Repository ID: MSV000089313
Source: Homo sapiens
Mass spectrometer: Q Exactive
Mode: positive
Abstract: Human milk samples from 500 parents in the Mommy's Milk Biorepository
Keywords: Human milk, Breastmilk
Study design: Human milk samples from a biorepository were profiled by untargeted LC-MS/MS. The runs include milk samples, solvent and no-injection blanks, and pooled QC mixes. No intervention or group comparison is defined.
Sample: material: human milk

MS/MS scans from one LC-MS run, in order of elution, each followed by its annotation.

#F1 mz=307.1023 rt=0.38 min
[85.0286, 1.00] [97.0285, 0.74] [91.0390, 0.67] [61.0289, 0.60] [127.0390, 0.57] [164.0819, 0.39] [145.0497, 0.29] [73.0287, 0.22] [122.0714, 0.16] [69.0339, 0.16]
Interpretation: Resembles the [M+H-H2O]+ spectrum of Melibiose (OCC1OC(OCC2OC(O)C(O)C(O)C2O)C(O)C(O)C1O, m/z 325.1129); the precursor differs by -H2O. (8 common, 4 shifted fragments) That gives C12H19O9+. Treat the relationship as a lead only.
Peaks: 61.0289 C2H5O2+; 69.0339 C4H5O+; 73.0287 C3H5O2+; 85.0286 C4H5O2+; 91.0390 C3H7O3+; 97.0285 C5H5O2+; 127.0390 C6H7O3+; 145.0497 C6H9O4+

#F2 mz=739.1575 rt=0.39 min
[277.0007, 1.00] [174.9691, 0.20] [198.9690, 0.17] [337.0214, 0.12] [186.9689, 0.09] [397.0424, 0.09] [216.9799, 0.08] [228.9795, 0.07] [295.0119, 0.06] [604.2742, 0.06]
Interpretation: Not annotated.

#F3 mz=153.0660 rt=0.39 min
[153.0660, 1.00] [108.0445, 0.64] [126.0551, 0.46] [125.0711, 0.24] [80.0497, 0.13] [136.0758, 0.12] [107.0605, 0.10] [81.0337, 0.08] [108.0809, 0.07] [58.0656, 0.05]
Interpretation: Likely formula C7H8N2O2 ([M+H]+, ion C7H9N2O2+).
Peaks: 80.0497 C5H6N+ loss of C2H3NO2; 81.0337 C5H5O+ loss of C2H4N2O; 107.0605 C6H7N2+ loss of CH2O2; 108.0445 C6H6NO+ loss of CH3NO; 125.0711 C6H9N2O+ loss of CO; 126.0551 C6H8NO2+ loss of HCN; 153.0660 C7H9N2O2+ (precursor)

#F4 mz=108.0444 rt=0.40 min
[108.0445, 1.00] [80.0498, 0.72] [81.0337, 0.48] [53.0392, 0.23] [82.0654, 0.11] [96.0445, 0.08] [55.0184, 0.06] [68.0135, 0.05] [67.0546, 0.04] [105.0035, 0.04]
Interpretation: Ion formula C6H6NO+; adduct and structure open.
Peaks: 53.0392 C4H5+ loss of C2HNO; 55.0184 C3H3O+ loss of C3H3N; 68.0135 C3H2NO+ loss of C3H4; 80.0498 C5H6N+ loss of CO; 81.0337 C5H5O+ loss of HCN; 108.0445 C6H6NO+ (precursor)
Chance of each structure: 3-amino-4-hydroxycyclohexa-2,5-dien-1-one, NC1=CC(=O)C=CC1O as [M+H-H2O]+: 0.09; Pyridine-3-carbaldehyde, O=Cc1cccnc1 as [M+H]+: 0.05; not listed: 0.86

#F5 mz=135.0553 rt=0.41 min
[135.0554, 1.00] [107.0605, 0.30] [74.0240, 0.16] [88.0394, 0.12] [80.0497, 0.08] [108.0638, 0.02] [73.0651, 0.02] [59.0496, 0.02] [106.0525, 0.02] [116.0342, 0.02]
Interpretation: Ion formula C7H7N2O+; adduct and structure open.
Peaks: 80.0497 C5H6N+ loss of C2HNO; 107.0605 C6H7N2+ loss of CO; 135.0554 C7H7N2O+ (precursor)

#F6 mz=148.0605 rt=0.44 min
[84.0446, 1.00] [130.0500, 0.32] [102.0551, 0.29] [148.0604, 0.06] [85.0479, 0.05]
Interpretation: C5H9NO4, seen as [M+H]+. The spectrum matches glutamic acid, NC(CCC(=O)O)C(=O)O (MSI level 2).
Peaks: 84.0446 C4H6NO+ loss of CH2O2 + H2O; 102.0551 C4H8NO2+ loss of CH2O2; 130.0500 C5H8NO3+ loss of H2O; 148.0604 C5H10NO4+ (precursor)

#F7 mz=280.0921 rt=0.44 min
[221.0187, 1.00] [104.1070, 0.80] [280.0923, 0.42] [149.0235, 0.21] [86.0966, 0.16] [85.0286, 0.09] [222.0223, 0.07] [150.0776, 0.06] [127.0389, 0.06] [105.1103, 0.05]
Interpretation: Best structure, with high confidence: Glycero-3-phosphocholine, C[N+](C)(C)CCOP(=O)([O-])OCC(O)CO (C8H20NO6P, [M+Na]+).
Peaks: 85.0286 C4H5O2+; 86.0966 C5H12N+; 104.1070 C5H14NO+ choline; 127.0389 C6H7O3+; 221.0187 C5H11NaO6P+ loss of C3H9N; 280.0923 C8H20NNaO6P+ (precursor)
Chance of each structure for C8H20NO6P [M+Na]+: Glycero-3-phosphocholine, C[N+](C)(C)CCOP(=O)([O-])OCC(O)CO: 0.94; not listed: 0.06

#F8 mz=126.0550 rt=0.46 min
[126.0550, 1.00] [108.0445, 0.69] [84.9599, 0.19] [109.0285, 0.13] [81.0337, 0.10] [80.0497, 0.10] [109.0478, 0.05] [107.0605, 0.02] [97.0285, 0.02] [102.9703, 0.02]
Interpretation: Ion formula C6H8NO2+; adduct and structure open.
Peaks: 80.0497 C5H6N+ loss of CH2O2; 81.0337 C5H5O+ loss of CH3NO; 108.0445 C6H6NO+ loss of H2O; 109.0285 C6H5O2+ loss of NH3; 126.0550 C6H8NO2+ (precursor)
